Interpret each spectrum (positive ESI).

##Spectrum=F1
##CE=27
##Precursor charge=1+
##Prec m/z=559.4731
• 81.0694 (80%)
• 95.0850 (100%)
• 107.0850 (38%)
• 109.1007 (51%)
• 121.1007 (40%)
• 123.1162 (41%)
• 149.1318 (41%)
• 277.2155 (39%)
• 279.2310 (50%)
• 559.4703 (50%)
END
Level 4: C36H63O4+. Eluted at 9.8 min.
Fragment ions: 81.0694 = C6H9+; 95.0850 = C7H11+; 107.0850 = C8H11+; 109.1007 = C8H13+; 121.1007 = C9H13+; 123.1162 = C9H15+; 149.1318 = C11H17+; 277.2155 = C18H29O2+; 279.2310 = C18H31O2+; 559.4703 = C36H63O4+ precursor

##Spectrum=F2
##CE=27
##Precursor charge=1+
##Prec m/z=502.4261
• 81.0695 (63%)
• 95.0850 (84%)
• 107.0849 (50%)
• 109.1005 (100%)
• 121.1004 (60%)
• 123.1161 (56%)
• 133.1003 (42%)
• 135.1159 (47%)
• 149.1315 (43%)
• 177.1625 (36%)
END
The ion is C32H56NO3+. Eluted at 9.8 min.
Fragment ions: 81.0695 = C6H9+; 95.0850 = C7H11+; 107.0849 = C8H11+; 109.1005 = C8H13+; 121.1004 = C9H13+; 123.1161 = C9H15+; 133.1003 = C10H13+; 135.1159 = C10H15+; 149.1315 = C11H17+; 177.1625 = C13H21+

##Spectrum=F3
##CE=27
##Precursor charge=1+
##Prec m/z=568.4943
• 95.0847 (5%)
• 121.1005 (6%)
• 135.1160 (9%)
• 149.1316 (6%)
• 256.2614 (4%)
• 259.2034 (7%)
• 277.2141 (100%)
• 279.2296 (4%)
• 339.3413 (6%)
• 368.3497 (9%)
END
Likely formula C34H62O5 ([M+NH4]+, ion C34H66NO5+). Eluted at 9.6 min.
Fragment ions: 95.0847 = C7H11+; 121.1005 = C9H13+; 135.1160 = C10H15+; 149.1316 = C11H17+; 259.2034 = C18H27O+; 277.2141 = C18H29O2+; 279.2296 = C18H31O2+; 368.3497 = C23H46NO2+

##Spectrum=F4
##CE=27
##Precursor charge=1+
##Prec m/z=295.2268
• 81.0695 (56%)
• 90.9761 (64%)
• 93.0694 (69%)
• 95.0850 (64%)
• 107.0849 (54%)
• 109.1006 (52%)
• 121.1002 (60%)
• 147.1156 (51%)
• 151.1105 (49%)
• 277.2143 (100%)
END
The ion is C18H31O3+. Eluted at 9.7 min.
Fragment ions: 81.0695 = C6H9+; 93.0694 = C7H9+; 95.0850 = C7H11+; 107.0849 = C8H11+ loss of C10H20O3; 109.1006 = C8H13+ loss of C10H18O3; 121.1002 = C9H13+ loss of C9H18O3; 147.1156 = C11H15+ loss of C7H16O3; 151.1105 = C10H15O+ loss of C8H16O2; 277.2143 = C18H29O2+ loss of H2O

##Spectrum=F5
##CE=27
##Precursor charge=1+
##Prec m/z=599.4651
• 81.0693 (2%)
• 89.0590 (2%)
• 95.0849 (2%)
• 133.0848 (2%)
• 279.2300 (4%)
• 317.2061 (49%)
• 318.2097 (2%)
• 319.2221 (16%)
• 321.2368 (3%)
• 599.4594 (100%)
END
The ion is C36H64NaO5+. Another ion of the same compound would help confirm this. Eluted at 9.8 min.
Fragment ions: 81.0693 = C6H9+; 95.0849 = C7H11+; 279.2300 = C18H31O2+; 317.2061 = C18H30NaO3+; 319.2221 = C18H32NaO3+; 321.2368 = C18H34NaO3+; 599.4594 = C36H64NaO5+ precursor

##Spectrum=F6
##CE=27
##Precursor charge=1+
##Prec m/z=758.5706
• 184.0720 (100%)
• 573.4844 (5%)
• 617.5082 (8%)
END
phosphatidylcholine; PC 34:2; C42H80NO8P; [M+H]+. Sum composition; the individual chains are not resolved. Eluted at 9.6 min.
Fragment ions: 184.0720 = C5H15NO4P+; 573.4844 = C37H65O4+ loss of C5H16NO4P; 617.5082 = C39H69O5+ loss of C3H12NO3P

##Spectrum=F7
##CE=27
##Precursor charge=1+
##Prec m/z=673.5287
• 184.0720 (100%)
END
SM 32:2;O2, C37H73N2O6P, [M+H]+; sphingomyelin by its class-specific fragments. Only the total of carbons and double bonds is known. Eluted at 9.8 min.
Fragment ions: 184.0720 = C5H15NO4P+

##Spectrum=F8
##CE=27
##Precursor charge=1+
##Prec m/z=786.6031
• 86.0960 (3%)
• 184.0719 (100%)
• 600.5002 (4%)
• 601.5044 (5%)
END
Lipid: PC 36:2 (C44H84NO8P, [M+H]+). Only the total of carbons and double bonds is known. Eluted at 9.7 min.
Fragment ions: 184.0719 = C5H15NO4P+

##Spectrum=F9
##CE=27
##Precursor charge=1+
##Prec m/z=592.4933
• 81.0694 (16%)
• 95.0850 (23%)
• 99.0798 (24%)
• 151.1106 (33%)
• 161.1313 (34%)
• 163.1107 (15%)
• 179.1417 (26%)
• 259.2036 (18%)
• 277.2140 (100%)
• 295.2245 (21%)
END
Tentative composition C36H66NO5+. Eluted at 9.8 min.
Fragment ions: 81.0694 = C6H9+; 95.0850 = C7H11+; 99.0798 = C6H11O+; 151.1106 = C10H15O+; 161.1313 = C12H17+; 163.1107 = C11H15O+; 179.1417 = C12H19O+; 259.2036 = C18H27O+; 277.2140 = C18H29O2+; 295.2245 = C18H31O3+

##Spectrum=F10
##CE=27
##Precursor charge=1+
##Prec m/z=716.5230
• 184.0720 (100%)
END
The ion is C39H75NO8P+. Likely class: Glycerophospholipids. Eluted at 9.7 min.
Fragment ions: 184.0720 = C5H15NO4P+

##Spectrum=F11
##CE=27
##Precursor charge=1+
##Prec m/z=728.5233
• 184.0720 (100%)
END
Lipid PC 32:3 (C40H74NO8P, [M+H]+); chains and positions are not fixed. Eluted at 9.8 min.
Fragment ions: 184.0720 = C5H15NO4P+

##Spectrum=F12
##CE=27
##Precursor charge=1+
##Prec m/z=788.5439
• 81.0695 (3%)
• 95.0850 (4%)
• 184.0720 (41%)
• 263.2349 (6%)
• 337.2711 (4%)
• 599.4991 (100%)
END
The ion is C42H79NO10P+. Eluted at 9.7 min.
Fragment ions: 95.0850 = C7H11+; 184.0720 = C5H15NO4P+; 263.2349 = C18H31O+; 337.2711 = C21H37O3+; 599.4991 = C39H67O4+ loss of C3H12NO6P

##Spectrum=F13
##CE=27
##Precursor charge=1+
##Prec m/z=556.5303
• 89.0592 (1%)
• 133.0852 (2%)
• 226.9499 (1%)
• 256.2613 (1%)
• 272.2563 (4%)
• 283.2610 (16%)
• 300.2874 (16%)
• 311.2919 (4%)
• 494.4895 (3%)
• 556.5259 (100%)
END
Tentative composition C34H70NO4+. Eluted at 9.6 min.
Fragment ions: 256.2613 = C16H34NO+; 272.2563 = C16H34NO2+; 283.2610 = C18H35O2+; 300.2874 = C18H38NO2+; 311.2919 = C20H39O2+; 494.4895 = C32H64NO2+ loss of C2H6O2; 556.5259 = C34H70NO4+ precursor

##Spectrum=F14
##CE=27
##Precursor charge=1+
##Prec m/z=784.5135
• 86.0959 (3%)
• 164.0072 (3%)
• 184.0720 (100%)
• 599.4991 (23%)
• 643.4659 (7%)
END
Lipid PS 36:4 (C42H74NO10P, [M+H]+); chains and positions are not fixed. Eluted at 9.7 min.
Fragment ions: 184.0720 = C5H15NO4P+; 599.4991 = C39H67O4+ loss of C3H8NO6P; 643.4659 = C36H68O7P+ loss of C6H7NO3

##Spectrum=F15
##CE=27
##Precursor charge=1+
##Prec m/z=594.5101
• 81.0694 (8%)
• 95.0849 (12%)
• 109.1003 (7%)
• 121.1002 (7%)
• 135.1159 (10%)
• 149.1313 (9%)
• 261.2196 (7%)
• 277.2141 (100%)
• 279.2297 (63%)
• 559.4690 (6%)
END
Likely formula C36H64O5 ([M+NH4]+, ion C36H68NO5+). Eluted at 9.6 min.
Fragment ions: 81.0694 = C6H9+; 95.0849 = C7H11+; 109.1003 = C8H13+; 121.1002 = C9H13+; 135.1159 = C10H15+; 149.1313 = C11H17+; 261.2196 = C18H29O+; 277.2141 = C18H29O2+; 279.2297 = C18H31O2+; 559.4690 = C36H63O4+ loss of H2O + NH3

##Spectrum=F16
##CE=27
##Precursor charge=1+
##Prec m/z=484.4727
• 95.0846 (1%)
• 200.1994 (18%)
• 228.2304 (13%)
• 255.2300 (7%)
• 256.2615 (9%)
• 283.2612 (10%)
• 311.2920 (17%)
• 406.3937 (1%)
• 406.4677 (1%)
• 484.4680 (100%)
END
Level 4: C30H61NO3 | [M+H]+. Eluted at 9.6 min.
Fragment ions: 95.0846 = C7H11+; 200.1994 = C12H26NO+; 228.2304 = C14H30NO+; 255.2300 = C16H31O2+; 256.2615 = C16H34NO+; 283.2612 = C18H35O2+; 311.2920 = C20H39O2+ loss of C10H23NO; 484.4680 = C30H62NO3+ precursor

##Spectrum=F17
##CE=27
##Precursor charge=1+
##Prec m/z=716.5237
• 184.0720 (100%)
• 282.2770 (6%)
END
The ion is C39H75NO8P+. Likely class: Glycerophospholipids. Eluted at 9.6 min.
Fragment ions: 184.0720 = C5H15NO4P+; 282.2770 = C18H36NO+

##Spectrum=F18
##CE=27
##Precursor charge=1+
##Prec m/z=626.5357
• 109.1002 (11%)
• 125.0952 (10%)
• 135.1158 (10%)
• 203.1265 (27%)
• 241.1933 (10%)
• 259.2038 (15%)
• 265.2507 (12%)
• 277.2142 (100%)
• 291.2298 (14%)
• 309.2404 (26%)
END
Likely formula C37H68O6 ([M+NH4]+, ion C37H72NO6+). Eluted at 9.7 min.
Fragment ions: 109.1002 = C8H13+; 125.0952 = C8H13O+; 135.1158 = C10H15+; 203.1265 = C10H19O4+; 241.1933 = C18H25+; 259.2038 = C18H27O+; 265.2507 = C18H33O+; 277.2142 = C18H29O2+; 291.2298 = C19H31O2+; 309.2404 = C19H33O3+

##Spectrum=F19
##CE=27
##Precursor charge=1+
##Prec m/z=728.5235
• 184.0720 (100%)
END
Lipid PC 32:3 (C40H74NO8P, [M+H]+); chains and positions are not fixed. Eluted at 9.7 min.
Fragment ions: 184.0720 = C5H15NO4P+

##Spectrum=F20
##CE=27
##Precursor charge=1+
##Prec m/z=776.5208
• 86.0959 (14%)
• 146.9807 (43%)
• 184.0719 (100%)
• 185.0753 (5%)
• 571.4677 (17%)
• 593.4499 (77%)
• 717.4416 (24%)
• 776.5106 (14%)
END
The ion is C42H76NNaO8P+. Likely class: Glycerophospholipids. Eluted at 9.7 min.
Fragment ions: 86.0959 = C5H12N+; 146.9807 = C2H5NaO4P+; 717.4416 = C39H67NaO8P+ loss of C3H9N; 776.5106 = C42H76NNaO8P+ precursor

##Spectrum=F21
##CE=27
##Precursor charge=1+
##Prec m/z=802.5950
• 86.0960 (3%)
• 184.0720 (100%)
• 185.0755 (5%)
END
Lipid PC 36:2;O (C44H84NO9P, [M+H]+); chains and positions are not fixed. Eluted at 9.7 min.
Fragment ions: 184.0720 = C5H15NO4P+

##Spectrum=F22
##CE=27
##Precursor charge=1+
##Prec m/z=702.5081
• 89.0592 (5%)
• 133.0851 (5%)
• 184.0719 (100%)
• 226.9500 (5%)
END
Fragments are those of a phosphatidylcholine. Mass fits PC 30:2, C38H72NO8P, as [M+H]+. Only the total of carbons and double bonds is known. Eluted at 9.6 min.
Fragment ions: 184.0719 = C5H15NO4P+

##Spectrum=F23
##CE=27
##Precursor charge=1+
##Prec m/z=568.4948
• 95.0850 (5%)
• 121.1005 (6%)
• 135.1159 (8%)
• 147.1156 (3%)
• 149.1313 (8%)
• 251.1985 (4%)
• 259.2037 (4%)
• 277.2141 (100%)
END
Likely formula C34H62O5 ([M+NH4]+, ion C34H66NO5+). Eluted at 9.7 min.
Fragment ions: 95.0850 = C7H11+; 121.1005 = C9H13+; 135.1159 = C10H15+; 149.1313 = C11H17+; 277.2141 = C18H29O2+

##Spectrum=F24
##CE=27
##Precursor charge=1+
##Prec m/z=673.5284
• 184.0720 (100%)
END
Likely formula C37H73N2O6P ([M+H]+, ion C37H74N2O6P+). Eluted at 9.7 min.
Fragment ions: 184.0720 = C5H15NO4P+

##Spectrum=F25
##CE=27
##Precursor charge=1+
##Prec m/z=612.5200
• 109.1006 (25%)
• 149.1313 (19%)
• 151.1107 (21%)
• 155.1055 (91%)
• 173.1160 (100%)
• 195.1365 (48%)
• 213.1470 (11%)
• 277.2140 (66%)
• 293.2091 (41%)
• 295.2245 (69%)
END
Likely formula C36H66O6 ([M+NH4]+, ion C36H70NO6+). Eluted at 9.7 min.
Fragment ions: 109.1006 = C8H13+; 149.1313 = C11H17+; 151.1107 = C10H15O+; 155.1055 = C9H15O2+; 173.1160 = C9H17O3+; 195.1365 = C12H19O2+; 213.1470 = C12H21O3+; 277.2140 = C18H29O2+; 293.2091 = C18H29O3+; 295.2245 = C18H31O3+

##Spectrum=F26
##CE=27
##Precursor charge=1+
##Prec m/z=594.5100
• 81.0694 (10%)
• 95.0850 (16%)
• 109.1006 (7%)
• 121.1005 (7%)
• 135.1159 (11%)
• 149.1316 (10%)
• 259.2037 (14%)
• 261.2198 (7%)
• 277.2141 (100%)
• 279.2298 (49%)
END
Likely formula C36H64O5 ([M+NH4]+, ion C36H68NO5+). Eluted at 9.7 min.
Fragment ions: 81.0694 = C6H9+; 95.0850 = C7H11+; 109.1006 = C8H13+; 121.1005 = C9H13+; 135.1159 = C10H15+; 149.1316 = C11H17+; 259.2037 = C18H27O+; 261.2198 = C18H29O+; 277.2141 = C18H29O2+; 279.2298 = C18H31O2+

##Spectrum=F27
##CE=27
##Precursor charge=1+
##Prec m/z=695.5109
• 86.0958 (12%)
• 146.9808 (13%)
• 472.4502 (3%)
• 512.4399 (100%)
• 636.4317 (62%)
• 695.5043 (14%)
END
Likely formula C37H73N2O6P ([M+Na]+, ion C37H73N2NaO6P+). Eluted at 9.6 min.
Fragment ions: 86.0958 = C5H12N+; 146.9808 = C2H5NaO4P+; 512.4399 = C32H59NNaO2+ loss of C5H14NO4P; 636.4317 = C34H64NNaO6P+ loss of C3H9N; 695.5043 = C37H73N2NaO6P+ precursor

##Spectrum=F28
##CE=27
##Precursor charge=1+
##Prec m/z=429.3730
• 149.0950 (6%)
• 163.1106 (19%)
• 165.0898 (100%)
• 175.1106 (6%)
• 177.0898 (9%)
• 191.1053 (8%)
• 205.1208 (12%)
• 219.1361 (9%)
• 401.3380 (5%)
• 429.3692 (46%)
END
The ion is C29H49O2+. Eluted at 9.8 min.
Fragment ions: 149.0950 = C10H13O+; 163.1106 = C11H15O+; 165.0898 = C10H13O2+; 175.1106 = C12H15O+; 177.0898 = C11H13O2+; 191.1053 = C12H15O2+; 205.1208 = C13H17O2+; 219.1361 = C14H19O2+; 401.3380 = C27H45O2+ loss of C2H4; 429.3692 = C29H49O2+ precursor

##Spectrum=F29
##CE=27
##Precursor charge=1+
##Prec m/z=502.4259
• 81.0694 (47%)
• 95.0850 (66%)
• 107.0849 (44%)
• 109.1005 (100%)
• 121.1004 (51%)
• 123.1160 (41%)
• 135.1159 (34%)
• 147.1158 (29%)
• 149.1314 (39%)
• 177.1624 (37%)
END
The ion is C32H56NO3+. Eluted at 9.7 min.
Fragment ions: 81.0694 = C6H9+; 95.0850 = C7H11+; 107.0849 = C8H11+; 109.1005 = C8H13+; 121.1004 = C9H13+; 123.1160 = C9H15+; 135.1159 = C10H15+; 147.1158 = C11H15+; 149.1314 = C11H17+; 177.1624 = C13H21+

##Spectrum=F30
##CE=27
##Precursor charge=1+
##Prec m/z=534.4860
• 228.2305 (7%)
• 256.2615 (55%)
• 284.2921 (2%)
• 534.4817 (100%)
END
The ion is C32H65NNaO3+. Another ion of the same compound would help confirm this. Eluted at 9.8 min.
Fragment ions: 228.2305 = C14H30NO+; 256.2615 = C16H34NO+; 534.4817 = C32H65NNaO3+ precursor

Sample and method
Species: Helicoverpa armigera
Acquired on: Thermo Fusion Tribrid Orbitrap
Study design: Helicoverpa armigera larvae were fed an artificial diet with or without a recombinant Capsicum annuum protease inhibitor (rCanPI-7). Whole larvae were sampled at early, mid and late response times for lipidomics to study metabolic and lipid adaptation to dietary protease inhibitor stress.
Sample: method: positive mode; treatment: artificial diet (control); material: whole larvae; medium: artificial diet; time: late response (48 h)
Title: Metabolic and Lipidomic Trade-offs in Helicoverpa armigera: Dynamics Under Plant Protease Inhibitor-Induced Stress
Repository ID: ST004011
